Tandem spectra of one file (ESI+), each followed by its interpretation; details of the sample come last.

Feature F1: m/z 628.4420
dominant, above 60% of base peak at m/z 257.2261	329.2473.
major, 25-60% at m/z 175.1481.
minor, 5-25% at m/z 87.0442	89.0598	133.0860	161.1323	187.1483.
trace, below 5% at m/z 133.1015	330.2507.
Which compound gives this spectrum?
Likely formula C34H58O9 ([M+NH4]+, ion C34H62NO9+). Elutes at 307 s.
Structure candidates for C34H58O9 [M+NH4]+, most likely first: 17% CC(C)C1=CC2=CCC3C(C)(C(=O)OCCOCCOCCOCCOCCOCCOCCO)CCCC3(C)C2CC1 (in silico); 83% not listed

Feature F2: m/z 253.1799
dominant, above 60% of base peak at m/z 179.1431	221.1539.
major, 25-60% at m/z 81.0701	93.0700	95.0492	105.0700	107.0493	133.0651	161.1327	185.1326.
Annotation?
Likely formula C15H24O3 ([M+H]+, ion C15H25O3+). Elutes at 249 s.

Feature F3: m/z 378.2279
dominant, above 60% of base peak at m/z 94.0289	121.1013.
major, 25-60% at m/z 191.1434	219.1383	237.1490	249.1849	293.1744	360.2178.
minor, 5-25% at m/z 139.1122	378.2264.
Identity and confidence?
Likely formula C21H31NO5 ([M+H]+, ion C21H32NO5+). Elutes at 264 s.

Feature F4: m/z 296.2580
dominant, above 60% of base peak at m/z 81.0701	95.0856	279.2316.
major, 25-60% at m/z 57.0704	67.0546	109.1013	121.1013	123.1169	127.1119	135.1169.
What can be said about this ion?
Composition C18H34NO2+; not identified further. Elutes at 257 s.

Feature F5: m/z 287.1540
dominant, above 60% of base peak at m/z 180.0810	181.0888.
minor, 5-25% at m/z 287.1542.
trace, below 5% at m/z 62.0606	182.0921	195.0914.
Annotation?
Likely formula C20H18N2 ([M+H]+, ion C20H19N2+). Elutes at 283 s.

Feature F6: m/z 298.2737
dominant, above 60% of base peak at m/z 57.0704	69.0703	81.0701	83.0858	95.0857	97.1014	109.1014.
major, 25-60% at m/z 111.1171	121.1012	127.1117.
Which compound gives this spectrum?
Composition C18H36NO2+; not identified further. Elutes at 270 s.

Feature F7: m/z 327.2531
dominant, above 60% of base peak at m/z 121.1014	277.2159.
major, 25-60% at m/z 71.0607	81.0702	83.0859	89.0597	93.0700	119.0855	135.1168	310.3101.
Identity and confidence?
Composition C19H35O4+; not identified further. Elutes at 295 s.

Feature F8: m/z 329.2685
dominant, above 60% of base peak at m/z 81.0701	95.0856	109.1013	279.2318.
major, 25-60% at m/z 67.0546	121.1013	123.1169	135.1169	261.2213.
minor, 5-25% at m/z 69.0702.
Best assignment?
Likely formula C19H36O4 ([M+H]+, ion C19H37O4+). Elutes at 259 s.

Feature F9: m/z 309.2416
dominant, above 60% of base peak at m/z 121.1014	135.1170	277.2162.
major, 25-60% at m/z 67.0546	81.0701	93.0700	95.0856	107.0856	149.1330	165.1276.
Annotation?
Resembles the [M+H-H2O]+ spectrum of FA 18:1;O methyl ester (m/z 295.2632); the precursor differs by +O -H2. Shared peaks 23, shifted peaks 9. That gives C19H33O3+. The formula is firmer than the structure. Elutes at 295 s.

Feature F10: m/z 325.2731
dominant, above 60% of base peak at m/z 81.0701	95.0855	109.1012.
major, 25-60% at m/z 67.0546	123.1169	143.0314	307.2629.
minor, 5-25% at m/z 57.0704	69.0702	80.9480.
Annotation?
Composition C20H37O3+; not identified further. Elutes at 304 s.

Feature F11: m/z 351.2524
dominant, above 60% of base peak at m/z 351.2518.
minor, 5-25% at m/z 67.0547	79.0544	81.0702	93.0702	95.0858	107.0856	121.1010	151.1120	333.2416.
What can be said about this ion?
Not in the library, but it fragments like FA 18:3;O offset by +56.0262 = +C3H4O. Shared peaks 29, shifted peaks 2. Likely C21H34O4, observed as [M+H]+. The link is tentative. Elutes at 252 s.

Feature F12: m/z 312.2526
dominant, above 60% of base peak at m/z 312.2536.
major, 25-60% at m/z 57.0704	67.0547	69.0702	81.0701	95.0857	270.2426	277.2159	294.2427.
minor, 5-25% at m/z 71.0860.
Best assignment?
Composition C18H34NO3+; not identified further. Elutes at 270 s.

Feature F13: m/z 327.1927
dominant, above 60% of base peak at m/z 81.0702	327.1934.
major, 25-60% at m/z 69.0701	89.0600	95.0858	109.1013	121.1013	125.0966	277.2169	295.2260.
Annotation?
Composition C19H28NaO3+; not identified further. Another ion of the same compound would help confirm this. Elutes at 265 s.

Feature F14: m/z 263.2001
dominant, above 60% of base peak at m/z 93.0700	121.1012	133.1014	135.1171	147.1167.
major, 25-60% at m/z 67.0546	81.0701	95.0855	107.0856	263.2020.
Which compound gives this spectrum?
Composition C17H27O2+; not identified further. Elutes at 261 s.

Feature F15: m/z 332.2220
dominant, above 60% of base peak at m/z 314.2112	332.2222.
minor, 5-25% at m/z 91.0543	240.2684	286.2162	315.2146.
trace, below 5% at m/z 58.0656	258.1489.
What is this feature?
Tentative composition C20H30NO3+. Elutes at 271 s.

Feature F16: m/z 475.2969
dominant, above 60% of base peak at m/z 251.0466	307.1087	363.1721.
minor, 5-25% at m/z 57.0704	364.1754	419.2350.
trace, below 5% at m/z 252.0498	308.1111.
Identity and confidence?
Likely formula C28H43O4P ([M+H]+, ion C28H44O4P+). Elutes at 327 s.
Structure candidates for C28H43O4P [M+H]+, most likely first: 30% bis(2,4-ditert-butylphenyl) hydrogen phosphate, CC(C)(C)c1ccc(OP(=O)(O)Oc2ccc(C(C)(C)C)cc2C(C)(C)C)c(C(C)(C)C)c1; 7% bis(2,6-ditert-butylphenyl) hydrogen phosphate, CC(C)(C)c1cccc(C(C)(C)C)c1OP(=O)(O)Oc1c(C(C)(C)C)cccc1C(C)(C)C; 4% CC(C)(C)CC(C)(C)c1ccc(OP(=O)(O)Oc2ccc(C(C)(C)CC(C)(C)C)cc2)cc1; 3% bis(3,5-ditert-butylphenyl) hydrogen phosphate, CC(C)(C)c1cc(OP(=O)(O)Oc2cc(C(C)(C)C)cc(C(C)(C)C)c2)cc(C(C)(C)C)c1; 56% not listed

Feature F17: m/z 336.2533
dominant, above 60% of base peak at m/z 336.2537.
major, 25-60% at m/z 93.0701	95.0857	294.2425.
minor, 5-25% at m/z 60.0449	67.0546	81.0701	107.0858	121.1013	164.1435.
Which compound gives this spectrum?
Composition C20H34NO3+; not identified further. Elutes at 268 s.

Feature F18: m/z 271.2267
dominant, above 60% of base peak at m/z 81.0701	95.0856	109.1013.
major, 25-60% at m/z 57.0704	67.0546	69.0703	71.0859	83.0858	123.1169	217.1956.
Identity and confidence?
Level 3: related to the [M+H]+ ion of 8-hydroxy-8-(3-octyloxiran-2-yl)octanoic acid, CCCCCCCCC1OC1C(O)CCCCCCC(=O)O, with -C2H4O (-44.0262 Da). 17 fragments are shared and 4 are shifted. Likely C16H30O3, observed as [M+H]+. Treat the relationship as a lead only. Elutes at 271 s.

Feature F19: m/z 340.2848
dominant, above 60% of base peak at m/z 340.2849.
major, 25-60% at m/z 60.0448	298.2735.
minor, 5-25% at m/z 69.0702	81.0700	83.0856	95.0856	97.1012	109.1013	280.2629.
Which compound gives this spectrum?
Likely formula C20H37NO3 ([M+H]+, ion C20H38NO3+). Elutes at 297 s.

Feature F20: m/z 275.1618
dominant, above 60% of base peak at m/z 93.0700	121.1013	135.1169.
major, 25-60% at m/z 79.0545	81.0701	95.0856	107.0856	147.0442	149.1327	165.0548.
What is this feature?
Composition C15H24NaO3+; not identified further. Another ion of the same compound would help confirm this. Elutes at 249 s.

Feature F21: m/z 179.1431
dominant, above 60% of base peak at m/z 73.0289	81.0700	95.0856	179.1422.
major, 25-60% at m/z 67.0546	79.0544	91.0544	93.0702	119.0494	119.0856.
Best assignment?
Composition C12H19O+; not identified further. Elutes at 269 s.

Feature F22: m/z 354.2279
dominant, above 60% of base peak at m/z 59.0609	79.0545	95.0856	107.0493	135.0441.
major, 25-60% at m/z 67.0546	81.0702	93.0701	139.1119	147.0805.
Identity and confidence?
Likely formula C19H28O5 ([M+NH4]+, ion C19H32NO5+). Elutes at 260 s.

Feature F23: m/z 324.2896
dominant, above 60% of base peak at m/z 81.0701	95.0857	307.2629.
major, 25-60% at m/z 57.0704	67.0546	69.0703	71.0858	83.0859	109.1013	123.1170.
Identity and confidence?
Composition C20H38NO2+; not identified further. Elutes at 286 s.

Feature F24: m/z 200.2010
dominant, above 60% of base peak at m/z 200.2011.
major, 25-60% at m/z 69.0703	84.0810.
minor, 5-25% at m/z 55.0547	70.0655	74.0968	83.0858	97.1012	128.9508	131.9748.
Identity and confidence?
Composition C12H26NO+; not identified further. Elutes at 291 s.

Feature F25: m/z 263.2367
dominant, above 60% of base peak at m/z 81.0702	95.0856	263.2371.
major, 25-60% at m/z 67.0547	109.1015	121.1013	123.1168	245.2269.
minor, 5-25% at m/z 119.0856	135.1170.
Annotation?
Composition C18H31O+; not identified further. Elutes at 267 s.

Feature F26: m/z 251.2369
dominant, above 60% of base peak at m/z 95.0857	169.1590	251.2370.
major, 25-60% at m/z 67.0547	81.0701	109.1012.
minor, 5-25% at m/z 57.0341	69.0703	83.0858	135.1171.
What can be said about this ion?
Composition C17H31O+; not identified further. Elutes at 284 s.

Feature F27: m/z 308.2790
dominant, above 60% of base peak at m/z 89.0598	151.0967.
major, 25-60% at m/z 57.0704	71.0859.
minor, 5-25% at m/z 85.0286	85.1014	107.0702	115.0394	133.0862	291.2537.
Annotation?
Likely formula C16H34O4 ([M+NH4]+, ion C16H38NO4+). Elutes at 264 s.
Structure candidates for C16H34O4 [M+NH4]+, most likely first: 49% 2-[2-(2-decoxyethoxy)ethoxy]ethanol, CCCCCCCCCCOCCOCCOCCO; 14% 2-[2-[2-(8-methylnonoxy)ethoxy]ethoxy]ethanol, CC(C)CCCCCCCOCCOCCOCCO; 6% 2-[2-[2-(3-methylnonoxy)ethoxy]ethoxy]ethanol, CCCCCCC(C)CCOCCOCCOCCO; 4% 2-[2-[2-(7-methylnonoxy)ethoxy]ethoxy]ethanol, CCC(C)CCCCCCOCCOCCOCCO; 27% not listed

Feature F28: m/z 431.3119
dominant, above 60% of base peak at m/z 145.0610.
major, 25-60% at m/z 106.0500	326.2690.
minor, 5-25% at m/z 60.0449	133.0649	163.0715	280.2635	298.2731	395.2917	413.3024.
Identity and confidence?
Likely formula C22H42N2O6 ([M+H]+, ion C22H43N2O6+). Elutes at 260 s.
Structure candidates for C22H42N2O6 [M+H]+, most likely first: 30% N-3-hydroxy-13-methyl-hexadecanoyl glycyl-serine, CC(C)CCCCCCCCCCCC(O)CC(=O)NCC(=O)NC(CO)C(=O)O; 3% CCCCCCCCCCCCCCC(O)CC(=O)NCC(=O)NC(CO)C(=O)O (in silico); 3% CCCC(C)CCCCCCCCCC(O)CC(=O)NCC(=O)NC(CO)C(=O)O; 64% not listed

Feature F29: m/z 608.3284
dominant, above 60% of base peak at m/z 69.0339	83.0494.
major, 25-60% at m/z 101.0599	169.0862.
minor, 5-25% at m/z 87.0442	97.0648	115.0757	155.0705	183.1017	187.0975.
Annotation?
Likely formula C28H46O13 ([M+NH4]+, ion C28H50NO13+). Elutes at 253 s.

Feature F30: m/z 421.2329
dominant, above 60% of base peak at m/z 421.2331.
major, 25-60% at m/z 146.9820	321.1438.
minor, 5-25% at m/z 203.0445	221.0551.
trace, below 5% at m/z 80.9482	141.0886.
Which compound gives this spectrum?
Likely formula C18H39O7P ([M+Na]+, ion C18H39NaO7P+). Elutes at 273 s.
Structure candidates for C18H39O7P [M+Na]+, most likely first: 17% Tri(butoxyethyl)phosphate, CCCCOCCOP(=O)(OCCOCCCC)OCCOCCCC; 83% not listed

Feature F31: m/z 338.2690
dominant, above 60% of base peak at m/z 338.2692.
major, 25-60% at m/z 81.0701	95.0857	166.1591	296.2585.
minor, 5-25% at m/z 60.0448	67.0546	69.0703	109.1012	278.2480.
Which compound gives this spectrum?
Composition C20H36NO3+; not identified further. Elutes at 283 s.

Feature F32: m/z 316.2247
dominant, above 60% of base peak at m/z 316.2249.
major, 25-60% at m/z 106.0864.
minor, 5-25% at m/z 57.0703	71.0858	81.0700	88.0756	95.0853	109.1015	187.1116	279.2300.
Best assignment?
Composition C18H31NNaO2+; not identified further. Another ion of the same compound would help confirm this. Elutes at 251 s.

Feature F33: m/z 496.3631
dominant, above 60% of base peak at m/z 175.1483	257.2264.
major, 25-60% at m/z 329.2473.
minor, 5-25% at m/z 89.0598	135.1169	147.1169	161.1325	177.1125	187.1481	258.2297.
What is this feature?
Likely formula C28H46O6 ([M+NH4]+, ion C28H50NO6+). Elutes at 310 s.
Structure candidates for C28H46O6 [M+NH4]+, most likely first: 7% CC(C)C1=CC2=CCC3C(C)(C(=O)OCCOCCOCCOCCO)CCCC3(C)C2CC1 (in silico); 6% C=CC1(C)CCC2C(=CCC3C(C)(C(=O)OCCOCCOCCOCCO)CCCC23C)C1 (in silico); 87% not listed

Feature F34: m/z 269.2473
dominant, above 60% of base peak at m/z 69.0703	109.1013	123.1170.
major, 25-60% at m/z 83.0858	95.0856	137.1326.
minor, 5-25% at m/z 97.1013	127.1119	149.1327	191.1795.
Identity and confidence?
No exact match. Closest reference: FA 16:1 ([M+H]+ 255.2319), shifted by +14.0157 (+CH2). 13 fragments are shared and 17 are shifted. Likely C17H32O2, observed as [M+H]+. Likely change: one more CH2 (methylated form or homolog). Treat the relationship as a lead only. Elutes at 275 s.

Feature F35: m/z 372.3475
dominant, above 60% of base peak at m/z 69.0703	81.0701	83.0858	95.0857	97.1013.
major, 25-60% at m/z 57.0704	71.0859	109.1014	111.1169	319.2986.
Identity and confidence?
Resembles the [M+H]+ spectrum of FA 22:1 amide (m/z 338.3417); the precursor differs by +H2O2. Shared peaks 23, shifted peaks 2. So [M+H]+ of C22H45NO3. The formula is firmer than the structure. Elutes at 274 s.

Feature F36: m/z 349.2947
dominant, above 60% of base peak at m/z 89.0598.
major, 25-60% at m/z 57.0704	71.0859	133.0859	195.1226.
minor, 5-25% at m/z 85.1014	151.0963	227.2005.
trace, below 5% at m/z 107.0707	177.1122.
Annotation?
Composition C19H41O5+; not identified further. Elutes at 281 s.

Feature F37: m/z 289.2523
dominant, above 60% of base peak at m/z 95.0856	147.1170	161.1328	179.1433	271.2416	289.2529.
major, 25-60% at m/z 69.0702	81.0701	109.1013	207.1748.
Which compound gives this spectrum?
Composition C20H33O+; not identified further. Elutes at 276 s.

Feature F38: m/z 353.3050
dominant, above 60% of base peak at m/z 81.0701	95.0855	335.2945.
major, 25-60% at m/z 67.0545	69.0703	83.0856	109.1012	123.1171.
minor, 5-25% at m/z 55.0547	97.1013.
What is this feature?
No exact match. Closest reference: FA 22:1 ([M+H]+ 339.3258), shifted by +13.9793 (+O -H2). 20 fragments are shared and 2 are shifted. Ion C22H41O3+, neutral C22H40O3. Suggests CH2 oxidized to a carbonyl. The formula is firmer than the structure. Elutes at 329 s.

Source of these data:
Source given for the study: environmental samples
Acquired on: Q Exactive
Preparation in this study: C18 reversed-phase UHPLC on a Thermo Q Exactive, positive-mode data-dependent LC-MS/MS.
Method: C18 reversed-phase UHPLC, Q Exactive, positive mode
Title: EMP 500 Metabolomics
Accession: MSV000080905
